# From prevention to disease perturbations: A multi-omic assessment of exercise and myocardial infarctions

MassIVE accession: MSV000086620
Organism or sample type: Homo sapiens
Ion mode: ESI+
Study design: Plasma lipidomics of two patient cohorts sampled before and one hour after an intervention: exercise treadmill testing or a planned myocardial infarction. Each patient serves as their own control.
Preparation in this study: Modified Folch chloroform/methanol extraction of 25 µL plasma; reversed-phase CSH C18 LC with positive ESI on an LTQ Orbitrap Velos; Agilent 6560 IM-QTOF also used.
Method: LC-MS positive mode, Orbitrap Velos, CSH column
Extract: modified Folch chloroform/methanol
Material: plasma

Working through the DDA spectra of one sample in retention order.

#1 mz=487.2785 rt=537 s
146.9818 | 215 [C2H5NaO4P+]
176.9924 | 6
341.3050 | 169 [C21H41O3+ (loss of C2H4NaO4P)]
363.2872 | 6
443.2529 | 31 [C21H41NaO6P+ (loss of C2H4O)]
487.2791 | 1000 [C23H45NaO7P+ precursor]
Annotation?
Likely formula C23H45O7P ([M+Na]+, ion C23H45NaO7P+). Class: Glycerophospholipids.
Possible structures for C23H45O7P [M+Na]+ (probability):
- CCCCCCCCCCCCCCCCCC(=O)OCC(O)COP1(=O)OCCO1 (in silico) 0.19
- other 0.81

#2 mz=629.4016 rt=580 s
163.0001 | 55 [C6H4NaO4+]
181.0107 | 152 [C6H6NaO5+]
199.0213 | 1000 [C6H8NaO6+]
452.3627 | 34
453.3701 | 146 [C29H50NaO2+ (loss of C6H8O6)]
629.4018 | 388 [C35H58NaO8+ precursor]
What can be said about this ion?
Likely formula C35H58O8 ([M+Na]+, ion C35H58NaO8+).
Possible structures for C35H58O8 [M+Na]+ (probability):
- Cc1c(C)c2c(c(C)c1OC1OC(C(=O)O)C(O)C(O)C1O)CCC(C)(CCCC(C)CCCC(C)CCCC(C)C)O2 (in silico) 0.14
- other 0.86

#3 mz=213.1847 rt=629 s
99.1163 | 7 [C7H15+ (loss of C6H10O2)]
100.1116 | 8
123.1167 | 6 [C9H15+ (loss of C4H10O2)]
141.1273 | 10 [C9H17O+ (loss of C4H8O)]
145.1222 | 88 [C8H17O2+ (loss of C5H8)]
147.0027 | 6
154.1231 | 7
213.1847 | 1000 [C13H25O2+ precursor]
What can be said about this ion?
The ion is C13H25O2+.
